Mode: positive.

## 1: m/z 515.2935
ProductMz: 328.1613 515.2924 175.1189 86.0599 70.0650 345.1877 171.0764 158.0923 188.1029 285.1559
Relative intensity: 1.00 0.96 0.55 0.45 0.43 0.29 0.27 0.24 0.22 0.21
C21H39N8O7+; most likely C21H38N8O7 as [M+H]+. No structure assigned. Observed at 80 s.
Annotated peaks: m/z 515.2924 precursor | m/z 345.1877 C13H25N6O5+ | m/z 328.1613 C13H22N5O5+ | m/z 285.1559 C12H21N4O4+ | m/z 188.1029 C7H14N3O3+ | m/z 175.1189 C6H15N4O2+ | m/z 171.0764 C7H11N2O3+ | m/z 158.0923 C6H12N3O2+ | m/z 86.0599 C4H8NO+ | m/z 70.0650 C4H8N+

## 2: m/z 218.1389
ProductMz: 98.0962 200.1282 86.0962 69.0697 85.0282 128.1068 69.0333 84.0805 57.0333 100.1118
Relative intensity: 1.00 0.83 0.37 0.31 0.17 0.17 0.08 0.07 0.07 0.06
Ion formula C10H20NO4+; adduct and structure open. Observed at 80 s.
Annotated peaks: m/z 200.1282 C10H18NO3+ (H2O lost) | m/z 128.1068 C7H14NO+ (C3H6O3 lost) | m/z 100.1118 C6H14N+ | m/z 98.0962 C6H12N+ | m/z 86.0962 C5H12N+ | m/z 85.0282 C4H5O2+ | m/z 84.0805 C5H10N+ | m/z 69.0697 C5H9+ | m/z 69.0333 C4H5O+ | m/z 57.0333 C3H5O+

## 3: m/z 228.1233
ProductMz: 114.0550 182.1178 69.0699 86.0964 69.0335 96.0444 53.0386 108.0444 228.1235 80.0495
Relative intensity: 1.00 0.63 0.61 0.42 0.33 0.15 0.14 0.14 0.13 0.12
Ion formula C11H18NO4+; adduct and structure open. Class: Carboxylic acids and derivatives. Observed at 80 s.
Annotated peaks: m/z 228.1235 precursor | m/z 182.1178 C10H16NO2+ (CH2O2 lost) | m/z 114.0550 C5H8NO2+ | m/z 108.0444 C6H6NO+ | m/z 96.0444 C5H6NO+ | m/z 86.0964 C5H12N+ | m/z 80.0495 C5H6N+ | m/z 69.0699 C5H9+ | m/z 69.0335 C4H5O+ | m/z 53.0386 C4H5+

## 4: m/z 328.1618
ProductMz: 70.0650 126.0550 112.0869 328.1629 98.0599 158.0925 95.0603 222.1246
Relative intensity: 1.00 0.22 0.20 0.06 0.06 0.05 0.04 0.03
C13H22N5O5+; most likely C13H21N5O5 as [M+H]+. No structure assigned. Class: Carboxylic acids and derivatives. Observed at 80 s.
Chance of each structure for C13H21N5O5 [M+H]+: N=C(N)NCCCC(N)C(=O)NC(C(=O)O)C1(O)CC=CC1=O (35%) | none of these (65%)
Annotated peaks: m/z 328.1629 precursor | m/z 158.0925 C6H12N3O2+ | m/z 126.0550 C6H8NO2+ | m/z 112.0869 C5H10N3+ | m/z 98.0599 C5H8NO+ | m/z 70.0650 C4H8N+

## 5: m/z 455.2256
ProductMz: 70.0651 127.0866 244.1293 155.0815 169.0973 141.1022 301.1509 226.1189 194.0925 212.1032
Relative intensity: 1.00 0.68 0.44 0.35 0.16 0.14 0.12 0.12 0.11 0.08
C19H31N6O7+; most likely C19H30N6O7 as [M+H]+. No structure assigned. Observed at 81 s.
Chance of each structure for C19H30N6O7 [M+H]+: CC(NC(=O)C1CCCN1C(=O)CNC(=O)C1CCCN1C(=O)CN)C(=O)NCC(=O)O (in silico) (19%) | none of these (81%)
Annotated peaks: m/z 301.1509 C12H21N4O5+ | m/z 244.1293 C10H18N3O4+ | m/z 226.1189 C10H16N3O3+ | m/z 212.1032 C9H14N3O3+ | m/z 194.0925 C9H12N3O2+ | m/z 169.0973 C8H13N2O2+ | m/z 155.0815 C7H11N2O2+ | m/z 141.1022 C7H13N2O+ | m/z 127.0866 C6H11N2O+ | m/z 70.0651 C4H8N+

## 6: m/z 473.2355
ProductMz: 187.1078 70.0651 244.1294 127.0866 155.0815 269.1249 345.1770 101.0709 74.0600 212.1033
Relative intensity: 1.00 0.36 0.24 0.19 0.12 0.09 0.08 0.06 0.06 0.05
C19H33N6O8+; most likely C19H32N6O8 as [M+H]+. No structure assigned. Observed at 81 s.
Annotated peaks: m/z 345.1770 C14H25N4O6+ | m/z 269.1249 C11H17N4O4+ | m/z 244.1294 C10H18N3O4+ | m/z 212.1033 C9H14N3O3+ | m/z 187.1078 C8H15N2O3+ | m/z 155.0815 C7H11N2O2+ | m/z 127.0866 C6H11N2O+ | m/z 101.0709 C4H9N2O+ | m/z 74.0600 C3H8NO+ | m/z 70.0651 C4H8N+

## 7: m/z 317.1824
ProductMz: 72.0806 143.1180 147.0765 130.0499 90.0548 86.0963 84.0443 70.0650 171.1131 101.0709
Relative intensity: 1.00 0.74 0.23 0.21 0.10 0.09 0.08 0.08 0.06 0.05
C13H25N4O5+; most likely C13H24N4O5 as [M+H]+. No structure assigned. Observed at 82 s.
Annotated peaks: m/z 171.1131 C8H15N2O2+ | m/z 147.0765 C5H11N2O3+ | m/z 143.1180 C7H15N2O+ | m/z 130.0499 C5H8NO3+ | m/z 101.0709 C4H9N2O+ | m/z 90.0548 C3H8NO2+ | m/z 86.0963 C5H12N+ | m/z 84.0443 C4H6NO+ | m/z 72.0806 C4H10N+ | m/z 70.0650 C4H8N+

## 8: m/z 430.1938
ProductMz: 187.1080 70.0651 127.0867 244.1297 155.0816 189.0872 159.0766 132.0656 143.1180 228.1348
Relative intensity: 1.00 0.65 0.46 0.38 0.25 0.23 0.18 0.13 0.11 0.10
C17H28N5O8+; most likely C17H27N5O8 as [M+H]+. No structure assigned. Observed at 82 s.
Chance of each structure for C17H27N5O8 [M+H]+: CC(NC(=O)C1CCCN1C(=O)CNC(=O)C(C)NC(=O)C(N)CC(=O)O)C(=O)O (in silico) (15%) | none of these (85%)
Annotated peaks: m/z 244.1297 C10H18N3O4+ | m/z 228.1348 C10H18N3O3+ | m/z 189.0872 C7H13N2O4+ | m/z 187.1080 C8H15N2O3+ | m/z 159.0766 C6H11N2O3+ | m/z 155.0816 C7H11N2O2+ | m/z 143.1180 C7H15N2O+ | m/z 132.0656 C5H10NO3+ | m/z 127.0867 C6H11N2O+ | m/z 70.0651 C4H8N+

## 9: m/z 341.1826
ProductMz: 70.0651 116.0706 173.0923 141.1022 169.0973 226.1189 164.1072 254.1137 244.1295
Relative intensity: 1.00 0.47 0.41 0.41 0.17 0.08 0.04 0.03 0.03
C15H25N4O5+; most likely C15H24N4O5 as [M+H]+. No structure assigned. Class: Polypeptides. Observed at 83 s.
Chance of each structure for C15H24N4O5 [M+H]+: CC(NC(=O)C1CCCN1)C(=O)NCC(=O)N1CCCC1C(=O)O (in silico) (23%) | none of these (77%)
Annotated peaks: m/z 226.1189 C10H16N3O3+ | m/z 173.0923 C7H13N2O3+ | m/z 169.0973 C8H13N2O2+ | m/z 141.1022 C7H13N2O+ | m/z 116.0706 C5H10NO2+ | m/z 70.0651 C4H8N+

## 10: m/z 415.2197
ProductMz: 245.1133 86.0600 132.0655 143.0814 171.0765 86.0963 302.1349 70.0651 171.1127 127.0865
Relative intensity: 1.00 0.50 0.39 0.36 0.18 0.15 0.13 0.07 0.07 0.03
C18H31N4O7+; most likely C18H30N4O7 as [M+H]+. No structure assigned. Observed at 83 s.
Chance of each structure for C18H30N4O7 [M+H]+: CCC(C)C(N)C(=O)NCC(=O)N1CC(O)CC1C(=O)N1CC(O)CC1C(=O)O (in silico) (16%) | none of these (84%)
Annotated peaks: m/z 302.1349 C12H20N3O6+ | m/z 245.1133 C10H17N2O5+ | m/z 171.1127 C8H15N2O2+ | m/z 171.0765 C7H11N2O3+ | m/z 143.0814 C6H11N2O2+ | m/z 132.0655 C5H10NO3+ | m/z 86.0963 C5H12N+ | m/z 86.0600 C4H8NO+ | m/z 70.0651 C4H8N+

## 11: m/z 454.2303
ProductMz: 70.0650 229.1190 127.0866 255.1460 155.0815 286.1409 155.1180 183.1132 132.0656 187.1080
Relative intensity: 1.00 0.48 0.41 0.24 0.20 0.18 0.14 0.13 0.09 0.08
C20H32N5O7+; most likely C20H31N5O7 as [M+H]+. No structure assigned. Class: Polypeptides. Observed at 83 s.
Chance of each structure for C20H31N5O7 [M+H]+: CC(NC(=O)C1CCCN1)C(=O)NCC(=O)N1CCCC1C(=O)N1CC(O)CC1C(=O)O (in silico) (15%) | none of these (85%)
Annotated peaks: m/z 255.1460 C11H19N4O3+ | m/z 229.1190 C10H17N2O4+ | m/z 187.1080 C8H15N2O3+ | m/z 183.1132 C9H15N2O2+ | m/z 155.1180 C8H15N2O+ | m/z 155.0815 C7H11N2O2+ | m/z 132.0656 C5H10NO3+ | m/z 127.0866 C6H11N2O+ | m/z 70.0650 C4H8N+

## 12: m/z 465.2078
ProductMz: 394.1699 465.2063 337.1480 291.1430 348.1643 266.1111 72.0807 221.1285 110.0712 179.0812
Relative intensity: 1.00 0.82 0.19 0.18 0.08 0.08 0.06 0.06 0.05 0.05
C18H30N6NaO7+; most likely C18H30N6O7 as [M+Na]+. No structure assigned. Class: Polypeptides. This ion alone may not settle the call. Observed at 83 s.
Annotated peaks: m/z 465.2063 precursor | m/z 394.1699 C15H25N5NaO6+ (C3H5NO lost) | m/z 348.1643 C14H23N5NaO4+ | m/z 266.1111 C10H17N3NaO4+ | m/z 221.1285 C12H17N2O2+ | m/z 179.0812 C9H11N2O2+ | m/z 110.0712 C5H8N3+ | m/z 72.0807 C4H10N+

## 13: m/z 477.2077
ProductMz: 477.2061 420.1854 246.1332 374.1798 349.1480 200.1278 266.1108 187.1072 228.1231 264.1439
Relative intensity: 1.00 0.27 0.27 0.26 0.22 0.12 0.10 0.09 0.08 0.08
C19H30N6NaO7+; most likely C19H30N6O7 as [M+Na]+. No structure assigned. This ion alone may not settle the call. Observed at 83 s.
Annotated peaks: m/z 477.2061 precursor | m/z 420.1854 C17H27N5NaO6+ (C2H3NO lost) | m/z 374.1798 C16H25N5NaO4+ | m/z 266.1108 C10H17N3NaO4+ | m/z 228.1231 C11H18NO4+ | m/z 200.1278 C10H18NO3+ | m/z 187.1072 C8H15N2O3+

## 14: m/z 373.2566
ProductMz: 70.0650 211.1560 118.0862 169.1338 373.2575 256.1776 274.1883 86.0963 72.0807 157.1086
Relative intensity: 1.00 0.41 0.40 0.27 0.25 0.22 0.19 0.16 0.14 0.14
C16H33N6O4+; most likely C16H32N6O4 as [M+H]+. No structure assigned. Observed at 84 s.
Chance of each structure for C16H32N6O4 [M+H]+: Arg-Val-Val, CC(C)C(NC(=O)C(NC(=O)C(N)CCCN=C(N)N)C(C)C)C(=O)O (50%) | none of these (50%)
Annotated peaks: m/z 373.2575 precursor | m/z 274.1883 C11H24N5O3+ (C5H9NO lost) | m/z 256.1776 C11H22N5O2+ | m/z 211.1560 C10H19N4O+ | m/z 169.1338 C9H17N2O+ | m/z 157.1086 C6H13N4O+ | m/z 118.0862 C5H12NO2+ | m/z 86.0963 C5H12N+ | m/z 72.0807 C4H10N+ | m/z 70.0650 C4H8N+

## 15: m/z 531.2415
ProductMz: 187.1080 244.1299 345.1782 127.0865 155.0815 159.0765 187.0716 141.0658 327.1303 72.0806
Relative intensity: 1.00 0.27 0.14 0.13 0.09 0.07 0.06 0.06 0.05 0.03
C21H35N6O10+; most likely C21H34N6O10 as [M+H]+. No structure assigned. Class: Polypeptides. Observed at 84 s.
Annotated peaks: m/z 327.1303 C13H19N4O6+ | m/z 244.1299 C10H18N3O4+ | m/z 187.1080 C8H15N2O3+ | m/z 187.0716 C7H11N2O4+ | m/z 159.0765 C6H11N2O3+ | m/z 155.0815 C7H11N2O2+ | m/z 141.0658 C6H9N2O2+ | m/z 127.0865 C6H11N2O+

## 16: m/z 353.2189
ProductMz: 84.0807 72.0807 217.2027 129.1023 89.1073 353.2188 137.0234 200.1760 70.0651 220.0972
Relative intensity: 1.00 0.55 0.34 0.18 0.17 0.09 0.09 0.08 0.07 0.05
C17H29N4O4+; most likely C17H28N4O4 as [M+H]+. No structure assigned. Class: Carboxylic acids and derivatives. Observed at 84 s.
Chance of each structure for C17H28N4O4 [M+H]+: NCCCCNC(=O)C(N)CCCCNC(=O)c1cccc(O)c1O (in silico) (13%) | none of these (87%)
Annotated peaks: m/z 353.2188 precursor | m/z 220.0972 C12H14NO3+ | m/z 217.2027 C10H25N4O+ | m/z 200.1760 C10H22N3O+ | m/z 137.0234 C7H5O3+ | m/z 129.1023 C6H13N2O+ | m/z 89.1073 C4H13N2+ | m/z 84.0807 C5H10N+ | m/z 72.0807 C4H10N+ | m/z 70.0651 C4H8N+

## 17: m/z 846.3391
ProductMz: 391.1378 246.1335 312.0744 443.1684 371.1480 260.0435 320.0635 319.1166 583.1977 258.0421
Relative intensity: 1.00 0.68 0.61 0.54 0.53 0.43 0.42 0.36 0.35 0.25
Unknown. Observed at 85 s.

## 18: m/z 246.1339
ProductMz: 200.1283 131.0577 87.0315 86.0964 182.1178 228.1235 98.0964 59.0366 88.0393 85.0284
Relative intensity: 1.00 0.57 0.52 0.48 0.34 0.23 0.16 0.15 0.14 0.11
Ion formula C11H20NO5+; adduct and structure open. Class: Carboxylic acids and derivatives. Observed at 86 s.
Annotated peaks: m/z 228.1235 C11H18NO4+ (H2O lost) | m/z 200.1283 C10H18NO3+ (CH2O2 lost) | m/z 182.1178 C10H16NO2+ (CH2O2 + H2O lost) | m/z 98.0964 C6H12N+ | m/z 88.0393 C3H6NO2+ | m/z 86.0964 C5H12N+ | m/z 85.0284 C4H5O2+

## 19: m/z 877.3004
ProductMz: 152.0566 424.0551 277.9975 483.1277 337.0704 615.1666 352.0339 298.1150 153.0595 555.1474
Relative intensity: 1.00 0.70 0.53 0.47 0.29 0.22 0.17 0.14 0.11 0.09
Unassigned. Observed at 86 s.

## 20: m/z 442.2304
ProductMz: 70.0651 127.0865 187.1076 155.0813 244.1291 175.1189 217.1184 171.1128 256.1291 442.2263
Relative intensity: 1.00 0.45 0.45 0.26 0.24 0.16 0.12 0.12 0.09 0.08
C19H32N5O7+; most likely C19H31N5O7 as [M+H]+. No structure assigned. Class: Polypeptides. Observed at 86 s.
Annotated peaks: m/z 442.2263 precursor | m/z 256.1291 C11H18N3O4+ | m/z 244.1291 C10H18N3O4+ | m/z 217.1184 C9H17N2O4+ | m/z 187.1076 C8H15N2O3+ | m/z 175.1189 C6H15N4O2+ | m/z 171.1128 C8H15N2O2+ | m/z 155.0813 C7H11N2O2+ | m/z 127.0865 C6H11N2O+ | m/z 70.0651 C4H8N+

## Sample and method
Organism or sample type: Burkholderia
Mass spectrometer: Orbitrap ID-X
Run details: medium: 2S4G; extract: butanol; method: Orbitrap ID-X LC-MS/MS
Dataset: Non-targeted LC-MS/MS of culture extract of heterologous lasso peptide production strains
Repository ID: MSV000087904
